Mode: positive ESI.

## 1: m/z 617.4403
large	307.2262 [C19H31O3+],137.0596 [C8H9O2+]
medium	293.2106 [C18H29O3+],275.2000 [C18H27O2+],165.1271 [C11H17O+],109.0647 [C7H9O+]
small	599.4302 [C37H59O6+],308.2296,147.1165 [C11H15+],107.0854 [C8H11+],95.0854 [C7H11+],95.0490 [C6H7O+],93.0698 [C7H9+],87.0440 [C4H7O2+],83.0854 [C6H11+],81.0698 [C6H9+],79.0541 [C6H7+],67.0543 [C5H7+]
Assignment: C37H61O7+; most likely C37H60O7 as [M+H]+. No structure assigned. Estimated probability 0.81. tR 7.2 min.

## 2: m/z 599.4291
large	307.2263 [C19H31O3+],137.0596 [C8H9O2+]
medium	275.2002 [C18H27O2+],165.1272 [C11H17O+],133.0858,109.0647 [C7H9O+],89.0596,81.0698 [C6H9+]
small	308.2296,293.2108 [C18H29O3+],107.0855 [C8H11+],95.0854 [C7H11+],95.0490 [C6H7O+],85.1011 [C6H13+],83.0854 [C6H11+],71.0855 [C5H11+],67.0543 [C5H7+],57.0701 [C4H9+]
Assignment: Composition C37H59O6+; not identified further. Another ion of the same compound would help confirm this. Estimated probability 0.94. tR 7.3 min.

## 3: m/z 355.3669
large	355.3676 [C22H47N2O+ (precursor)],324.3255 [C21H42NO+]
medium	338.3411 [C22H44NO+]
small	325.3289,229.1947,152.0704,95.0854,72.0808 [C4H10N+]
Assignment: C22H47N2O+; most likely C22H46N2O as [M+H]+. No structure assigned. Estimated probability 0.96. tR 7.3 min.
Possible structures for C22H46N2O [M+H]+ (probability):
- N-[3-(methylamino)propyl]octadecanamide, CCCCCCCCCCCCCCCCCC(=O)NCCCNC (16%)
- none of these (84%)

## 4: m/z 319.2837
large	89.0595
medium	151.0963 [C6H15O4+],133.0858,85.1011 [C6H13+],71.0855 [C5H11+],57.0701 [C4H9+]
small	278.1750,130.0861,107.0701 [C4H11O3+]
Assignment: C18H38O4, seen as [M+H]+. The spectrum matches Triethylene Glycol Monododecyl Ether, CCCCCCCCCCCCOCCOCCOCCO (MSI level 2). Chain isomers are possible. tR 7.3 min.

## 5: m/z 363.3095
large	89.0595
medium	195.1224 [C8H19O5+],133.0857,85.1010 [C6H13+],71.0855 [C5H11+],57.0701 [C4H9+]
small	363.3076 [C20H43O5+ (precursor)],340.3203,283.2627,177.1119,151.0962 [C6H15O4+],130.0861,123.1166,107.0701 [C4H11O3+],102.0912
Assignment: Formula C20H42O5, ion [M+H]+. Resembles 3,6,9,12-Tetraoxatetracosan-1-ol (CCCCCCCCCCCCOCCOCCOCCOCCO) but not peak for peak; possibly an isomer. Chain, branch and double-bond positions are not determined. tR 7.4 min.

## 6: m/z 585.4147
large	293.2105 [C18H29O3+]
medium	165.1271 [C11H17O+],137.0595 [C8H9O2+],134.0446,133.0857,109.0646 [C7H9O+],89.0595
small	377.3189 [C28H41+],294.2138,275.1999 [C18H27O2+],175.1114 [C12H15O+],173.0954 [C12H13O+],107.0853 [C8H11+],83.0854 [C6H11+],81.0698 [C6H9+],71.0855 [C5H11+],69.0698 [C5H9+],57.0701 [C4H9+]
Assignment: Composition C36H57O6+; not identified further. Estimated probability 0.96. tR 7.4 min.

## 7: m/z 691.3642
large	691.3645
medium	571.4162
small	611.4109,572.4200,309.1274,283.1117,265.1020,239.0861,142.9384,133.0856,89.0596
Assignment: Not annotated. tR 7.4 min.

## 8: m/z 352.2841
large	90.0549 [C3H8NO2+]
small	352.2845 [C21H38NO3+ (precursor)],306.2788,263.2362 [C18H31O+],245.2261 [C18H29+],161.1322 [C12H17+],123.1166 [C9H15+],121.1012,109.1011 [C8H13+],107.0854 [C8H11+],95.0854 [C7H11+],93.0698 [C7H9+],83.0854 [C6H11+],81.0698 [C6H9+],67.0543 [C5H7+]
Assignment: FA 18:2 amide of alanine, C21H37NO3, [M+H]+ (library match). Compound class: N-acyl amide. tR 7.4 min.

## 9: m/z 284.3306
large	284.3306 [C19H42N+ (precursor)]
small	243.2508,242.2472,95.0854,85.1011 [C6H13+],83.0854 [C6H11+],81.0698,69.0698 [C5H9+],60.0809 [C3H10N+],57.0701 [C4H9+]
Assignment: Composition C19H42N+; not identified further. Class: Organonitrogen compounds. Estimated probability 1.00. tR 7.4 min.

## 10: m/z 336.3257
large	109.1011 [C8H13+],95.0854 [C7H11+],83.0854 [C6H11+],81.0698 [C6H9+],69.0699 [C5H9+],67.0543 [C5H7+]
medium	336.3254 [C22H42NO+ (precursor)],319.2993 [C22H39O+],301.2885 [C22H37+],135.1167 [C10H15+],133.1010 [C10H13+],123.1166 [C9H15+],121.1011,107.0854 [C8H11+],97.1011 [C7H13+],93.0698 [C7H9+],57.0701 [C4H9+],55.0545 [C4H7+]
Assignment: Composition C22H42NO+; not identified further. Estimated probability 0.99. tR 7.5 min.

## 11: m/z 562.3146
large	562.3136 [C34H44NO6+ (precursor)],544.3049 [C34H42NO5+],238.0858 [C15H12NO2+],158.0598 [C10H8NO+]
medium	545.3082,384.1948 [C26H26NO2+]
small	526.2935 [C34H40NO4+],516.3095 [C33H42NO4+],508.2838 [C34H38NO3+],414.2419 [C28H32NO2+],402.2059 [C26H28NO3+],271.0596 [C15H11O5+],239.0908,224.0701 [C14H10NO2+],199.1480 [C15H19+],120.0442 [C7H6NO+],113.0595 [C6H9O2+],85.0647 [C5H9O+]
Assignment: Best ion formula, uncertain: C34H44NO6+. Estimated probability 0.78. tR 7.6 min.

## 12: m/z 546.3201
large	119.0853 [C9H11+]
medium	528.3081,283.2413 [C21H31+],107.0489 [C7H7O+]
small	546.3194 [C34H44NO5+ (precursor)],510.2996 [C34H40NO3+],394.2737 [C26H36NO2+],377.2466 [C26H33O2+],201.1632 [C15H21+],149.1322 [C11H17+],147.1165 [C11H15+],135.1166 [C10H15+],133.1009 [C10H13+],109.1010 [C8H13+],107.0854 [C8H11+],95.0853 [C7H11+],89.0595,59.0606
Assignment: Composition C34H44NO5+; not identified further. Estimated probability 0.93. tR 7.6 min.

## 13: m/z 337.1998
large	149.0958 [C10H13O+]
medium	337.1982 [C19H29O5+ (precursor)],171.1012 [C9H15O3+],153.0907 [C9H13O2+],133.1009 [C10H13+],111.0802 [C7H11O+],109.0646 [C7H9O+],95.0854 [C7H11+],93.0698 [C7H9+],85.0646 [C5H9O+],81.0697 [C6H9+],79.0541 [C6H7+],69.0698 [C5H9+],67.0542 [C5H7+],55.0545 [C4H7+]
small	83.0854 [C6H11+],57.0701 [C4H9+],57.0337 [C3H5O+]
Assignment: C19H29O5+; most likely C19H28O5 as [M+H]+. No structure assigned. Estimated probability 0.93. tR 7.6 min.

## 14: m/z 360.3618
large	360.3617 [C25H46N+ (precursor)]
medium	268.2995 [C18H38N+],91.0541 [C7H7+],58.0653 [C3H8N+]
small	269.3029,92.0574
Assignment: Cetalkonium, CCCCCCCCCCCCCCCC[N+](C)(C)Cc1ccccc1 or a close isomer (C25H46N, [M]+). Class: Benzene and substituted derivatives. Estimated probability 0.97. tR 7.8 min.
Possible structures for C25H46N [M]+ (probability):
- Cetalkonium, CCCCCCCCCCCCCCCC[N+](C)(C)Cc1ccccc1 (97%)
- none of these (3%)

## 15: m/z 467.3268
large	188.0702 [C11H10NO2+]
medium	205.0968 [C11H13N2O2+],159.0913 [C10H11N2+]
small	450.3914,421.3204 [C28H41N2O+],189.0741,146.0598 [C9H8NO+],132.0803 [C9H10N+],130.0649 [C9H8N+],109.1009 [C8H13+],95.0853 [C7H11+],89.0595,85.0759,83.0853 [C6H11+],81.0697 [C6H9+],69.0699,67.0542,57.0700
Assignment: C29H42N2O3, seen as [M+H]+: FA 18:2 amide of tryptophan. (N-acyl amide). tR 7.8 min.

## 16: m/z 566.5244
large	566.5238 [C34H68N3O3+ (precursor)],170.1536 [C10H20NO+]
medium	201.1634 [C15H21+],184.1693 [C11H22NO+]
small	549.4978,424.2471,398.2679,380.3512 [C24H46NO2+],199.1479 [C15H19+],198.1122 [C10H16NO3+],188.0552,171.1572,145.1009 [C11H13+],113.0959 [C7H13O+],72.0807
Assignment: C34H68N3O3+; most likely C34H67N3O3 as [M+H]+. No structure assigned. Class: Fatty Acyls. Estimated probability 0.84. tR 7.9 min.

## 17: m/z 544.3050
large	544.3046 [C34H42NO5+ (precursor)],133.1009 [C10H13+]
medium	175.1478 [C13H19+],147.1165 [C11H15+],135.1166 [C10H15+],107.0489 [C7H7O+],95.0854 [C7H11+]
small	526.2933 [C34H40NO4+],323.2357 [C23H31O+],295.2411 [C22H31+],281.2258 [C21H29+],173.1322 [C13H17+],171.1166 [C13H15+],149.1322 [C11H17+],119.0853 [C9H11+],109.1010 [C8H13+],107.0853 [C8H11+],81.0698 [C6H9+]
Assignment: C34H42NO5+; most likely C34H41NO5 as [M+H]+. No structure assigned. Estimated probability 0.92. tR 8.0 min.
Possible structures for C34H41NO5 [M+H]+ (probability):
- Phomapyrrolidone C, CC1=CC2(C)C(=C(C)C3C4CC(C)CC(C)C4C4Oc5ccc(cc5)CC5(O)N=C(O)C6(OC56)C(=O)C2C43)C1C (26%)
- CC1=CC2(C)C(=C(C)C3C4CC(CO)CC(C)C4C4Oc5ccc(cc5)CC5C(=O)NC(=O)C5C(=O)C2C43)C1C (5%)
- none of these (69%)

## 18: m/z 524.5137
large	524.5143 [C32H66N3O2+ (precursor)],170.1536 [C10H20NO+]
small	338.3411 [C22H44NO+],184.1692 [C11H22NO+],171.1571,113.0959 [C7H13O+],89.0595
Assignment: C32H66N3O2+; most likely C32H65N3O2 as [M+H]+. No structure assigned. Class: Fatty Acyls. Estimated probability 0.86. tR 8.2 min.

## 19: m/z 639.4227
large	639.4213 [C37H60NaO7+ (precursor)]
medium	315.1923 [C18H28NaO3+]
small	621.4117 [C37H58NaO6+],608.3976,607.3953 [C36H56NaO6+],583.2446,348.2221,347.2186 [C19H32NaO4+],316.1956,309.2739,306.2789,81.0697,81.0334 [C5H5O+]
Assignment: C37H60NaO7+; most likely C37H60O7 as [M+Na]+. No structure assigned. Estimated probability 0.93. tR 8.2 min.

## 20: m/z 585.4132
large	293.2105 [C18H29O3+],137.0595 [C8H9O2+]
medium	585.4103 [C36H57O6+ (precursor)],280.1537,275.1999 [C18H27O2+],186.1486,165.1271 [C11H17O+],109.0646 [C7H9O+]
small	294.2139,107.0853 [C8H11+],95.0854 [C7H11+],95.0489 [C6H7O+],93.0697 [C7H9+],83.0853 [C6H11+],81.0697 [C6H9+],81.0333 [C5H5O+],79.0541 [C6H7+],67.0542 [C5H7+]
Assignment: Composition C36H57O6+; not identified further. Estimated probability 0.96. tR 8.3 min.

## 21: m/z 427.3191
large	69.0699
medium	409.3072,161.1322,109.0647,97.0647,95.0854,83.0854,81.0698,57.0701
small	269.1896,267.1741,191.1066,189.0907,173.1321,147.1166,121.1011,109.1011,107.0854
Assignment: Not annotated. tR 8.5 min.

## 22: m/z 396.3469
large	352.3566 [C23H46NO+],132.1017 [C6H14NO2+],86.0963 [C5H12N+]
medium	253.1947
small	379.2984,283.2412,215.1792 [C16H23+],161.1322 [C12H17+],159.1166,147.1166 [C11H15+],135.1166 [C10H15+],121.1009,109.1010 [C8H13+],95.0854 [C7H11+],87.0996,83.0854,81.0698 [C6H9+],69.0699 [C5H9+]
Assignment: C24H46NO3+; most likely C24H45NO3 as [M+H]+. No structure assigned. Class: Carboxylic acids and derivatives. Estimated probability 0.87. tR 8.5 min.

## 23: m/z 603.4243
large	293.2106 [C18H29O3+]
medium	415.3199 [C27H43O3+],165.1272 [C11H17O+],137.0596 [C8H9O2+],109.0647 [C7H9O+],81.0698 [C6H9+]
small	433.3303 [C27H45O4+],294.2142,275.2000 [C18H27O2+],109.1010 [C8H13+],107.0854 [C8H11+],95.0854 [C7H11+],95.0490 [C6H7O+],93.0697 [C7H9+],83.0854 [C6H11+],69.0699 [C5H9+],67.0543 [C5H7+],55.0545 [C4H7+]
Assignment: Best ion formula, uncertain: C36H59O7+. Estimated probability 0.77. tR 8.6 min.

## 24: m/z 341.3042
large	341.3042 [C21H41O3+ (precursor)]
medium	95.0854 [C7H11+],85.1010 [C6H13+],71.0855 [C5H11+],57.0701 [C4H9+]
small	285.2783 [C18H37O2+],267.2676 [C18H35O+],137.1322 [C10H17+],123.1166 [C9H15+],111.1166 [C8H15+],109.1010 [C8H13+],97.1010 [C7H13+],83.0854 [C6H11+],81.0698 [C6H9+],69.0699 [C5H9+],67.0542 [C5H7+],57.0337 [C3H5O+],55.0545 [C4H7+]
Assignment: Composition C21H41O3+; not identified further. Class: Glycerolipids. Estimated probability 1.00. tR 8.6 min.

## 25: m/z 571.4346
large	293.2106 [C18H29O3+],137.0596 [C8H9O2+],109.0646 [C7H9O+]
medium	275.2002 [C18H27O2+],171.1572,170.1537,165.1272 [C11H17O+],95.0854 [C7H11+],81.0698 [C6H9+],67.0543 [C5H7+]
small	571.4333 [C36H59O5+ (precursor)],163.1113 [C11H15O+],121.1010,109.1011 [C8H13+],107.0854 [C8H11+],95.0490 [C6H7O+],93.0697 [C7H9+],83.0854 [C6H11+]
Assignment: Composition C36H59O5+; not identified further. Estimated probability 0.92. tR 8.7 min.

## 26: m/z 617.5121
large	617.5197 [C39H69O5+ (precursor)],339.2885 [C21H39O3+],95.0854 [C7H11+],81.0698 [C6H9+],67.0543 [C5H7+]
medium	599.5046,335.2577 [C21H35O3+],261.2209 [C18H29O+],149.1322 [C11H17+],135.1167 [C10H15+],123.1166 [C9H15+],121.1011,109.1011 [C8H13+],107.0854 [C8H11+],97.1011 [C7H13+],93.0698 [C7H9+],83.0854 [C6H11+],69.0699 [C5H9+]
Assignment: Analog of DG 36:6; mass difference +4.0313, +H4. Likely C39H68O5, observed as [M+H]+. Treat the relationship as a lead only. tR 8.8 min.

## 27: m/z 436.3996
large	89.0595
medium	419.3726 [C24H51O5+],195.1225 [C8H19O5+],133.0857,85.1011 [C6H13+],71.0855 [C5H11+],69.0699 [C5H9+],57.0701 [C4H9+]
small	420.3746,177.1124,130.0861,109.1011 [C8H13+],107.0700 [C4H11O3+],97.1010 [C7H13+],95.0854 [C7H11+],85.0646 [C5H9O+],83.0854 [C6H11+],81.0697 [C6H9+]
Assignment: C24H54NO5+; most likely C24H50O5 as [M+NH4]+. No structure assigned. Class: Organooxygen compounds. Estimated probability 0.98. tR 8.9 min.
Possible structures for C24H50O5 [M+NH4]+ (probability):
- 2-[2-[2-(2-hexadecoxyethoxy)ethoxy]ethoxy]ethanol, CCCCCCCCCCCCCCCCOCCOCCOCCOCCO (43%)
- none of these (57%)

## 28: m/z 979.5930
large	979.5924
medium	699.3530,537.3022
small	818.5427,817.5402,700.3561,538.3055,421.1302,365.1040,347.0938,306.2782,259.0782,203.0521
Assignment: Unknown. tR 9.0 min.

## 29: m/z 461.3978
large	137.0595 [C8H9O2+],109.0646 [C7H9O+]
medium	461.3984 [C30H53O3+ (precursor)],275.1999 [C18H27O2+],165.1270 [C11H17O+],95.0489 [C6H7O+],81.0697 [C6H9+]
small	293.2105 [C18H29O3+],155.0699 [C8H11O3+],147.1165 [C11H15+],107.0853 [C8H11+],105.0697 [C8H9+],93.0697 [C7H9+],83.0853 [C6H11+],81.0334 [C5H5O+],79.0541 [C6H7+],67.0542 [C5H7+],57.0700 [C4H9+]
Assignment: Best ion formula, uncertain: C30H53O3+. Estimated probability 0.62. tR 9.7 min.

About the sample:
Organism or sample type: Alternaria
Instrument: Q Exactive
Study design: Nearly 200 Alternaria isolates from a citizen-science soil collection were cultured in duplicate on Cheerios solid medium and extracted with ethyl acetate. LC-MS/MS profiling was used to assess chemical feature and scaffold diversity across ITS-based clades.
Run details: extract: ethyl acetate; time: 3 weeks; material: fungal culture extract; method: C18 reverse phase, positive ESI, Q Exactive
Title: Chemical and Genetic Fungal Diversity
